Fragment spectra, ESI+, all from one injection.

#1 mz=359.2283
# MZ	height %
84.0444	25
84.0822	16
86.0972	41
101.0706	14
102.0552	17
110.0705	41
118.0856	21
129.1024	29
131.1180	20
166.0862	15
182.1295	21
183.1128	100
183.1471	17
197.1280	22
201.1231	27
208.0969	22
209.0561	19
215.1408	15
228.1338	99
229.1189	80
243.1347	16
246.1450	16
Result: Likely formula C16H30N4O5 ([M+H]+, ion C16H31N4O5+). Class: Carboxylic acids and derivatives. Observed at 2.6 min.
Candidates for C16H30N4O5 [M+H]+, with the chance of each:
- 18% Ile-Gln-Val, CCC(C)C(N)C(=O)NC(CCC(N)=O)C(=O)NC(C(=O)O)C(C)C
- 9% Leu-Gln-Val, CC(C)CC(N)C(=O)NC(CCC(N)=O)C(=O)NC(C(=O)O)C(C)C
- 73% something else

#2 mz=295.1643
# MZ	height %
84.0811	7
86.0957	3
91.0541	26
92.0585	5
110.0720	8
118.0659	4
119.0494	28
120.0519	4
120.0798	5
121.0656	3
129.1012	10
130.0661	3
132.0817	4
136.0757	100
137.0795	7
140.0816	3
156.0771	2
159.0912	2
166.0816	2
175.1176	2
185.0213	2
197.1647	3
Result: Main product ions: 136.0757 C8H10NO+, 129.1012 C6H13N2O+, 119.0494 C8H7O+, 91.0541 C7H7+. H-Tyr-Leu-OH, CC(C)CC(NC(=O)C(N)Cc1ccc(O)cc1)C(=O)O or a close isomer (C15H22N2O4, [M+H]+). Class: Carboxylic acids and derivatives. Observed at 2.2 min.
Candidates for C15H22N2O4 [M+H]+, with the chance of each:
- 38% H-Tyr-Leu-OH, CC(C)CC(NC(=O)C(N)Cc1ccc(O)cc1)C(=O)O
- 9% H-Tyr-Ile-OH, CCC(C)C(NC(=O)C(N)Cc1ccc(O)cc1)C(=O)O
- 53% something else

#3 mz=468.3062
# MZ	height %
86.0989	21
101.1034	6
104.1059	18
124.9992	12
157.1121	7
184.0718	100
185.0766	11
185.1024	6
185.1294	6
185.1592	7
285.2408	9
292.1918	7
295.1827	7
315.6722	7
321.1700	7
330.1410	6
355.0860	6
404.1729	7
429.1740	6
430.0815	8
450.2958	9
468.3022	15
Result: Level 3: LPC 14:0 | C22H46NO7P | [M+H]+. Branching and the place of the chain on the backbone are not determined. Observed at 5.9 min.

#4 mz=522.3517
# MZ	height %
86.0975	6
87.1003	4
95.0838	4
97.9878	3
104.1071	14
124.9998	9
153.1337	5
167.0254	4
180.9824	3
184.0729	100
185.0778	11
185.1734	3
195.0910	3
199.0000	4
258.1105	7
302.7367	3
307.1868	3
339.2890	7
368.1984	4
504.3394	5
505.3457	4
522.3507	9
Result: Assigned ions: 504.3394 C26H51NO6P+, 339.2890 C21H39O3+, 184.0729 C5H15NO4P+, 124.9998 C2H6O4P+, 104.1071 C5H14NO+, 86.0975 C5H12N+. Composition C26H53NO7P+; not identified further. Class: Glycerophospholipids. Observed at 6.7 min.

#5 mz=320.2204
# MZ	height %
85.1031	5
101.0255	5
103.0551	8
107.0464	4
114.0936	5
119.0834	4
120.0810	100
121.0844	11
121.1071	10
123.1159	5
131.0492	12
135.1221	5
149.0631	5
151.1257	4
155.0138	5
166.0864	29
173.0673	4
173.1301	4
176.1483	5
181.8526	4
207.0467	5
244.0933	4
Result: Formula C19H29NO3, ion [M+H]+. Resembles Phe-C10:0 (c1ccc(CC(NC(=O)CCCCCCCCC)C(=O)O)cc1) but not peak for peak; possibly an isomer. Observed at 6.4 min.

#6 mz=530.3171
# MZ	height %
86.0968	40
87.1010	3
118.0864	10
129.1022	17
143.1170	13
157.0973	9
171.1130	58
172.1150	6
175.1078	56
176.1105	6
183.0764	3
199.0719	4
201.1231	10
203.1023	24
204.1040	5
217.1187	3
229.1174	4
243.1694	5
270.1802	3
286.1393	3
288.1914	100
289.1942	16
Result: Peaks explained: 288.1914 C13H26N3O4+, 175.1078 C7H15N2O3+, 171.1130 C8H15N2O2+. Likely formula C24H43N5O8 ([M+H]+, ion C24H44N5O8+). Observed at 2.4 min.

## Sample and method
Source given for the study: environmental samples
Acquired on: maXis
Study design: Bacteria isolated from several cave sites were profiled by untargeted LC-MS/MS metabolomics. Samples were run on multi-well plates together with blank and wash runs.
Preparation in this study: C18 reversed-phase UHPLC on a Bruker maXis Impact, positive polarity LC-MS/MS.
Setting: cave
Material: bacterial isolate
Title: Cave Bacteria Metabolic Profiling
Accession: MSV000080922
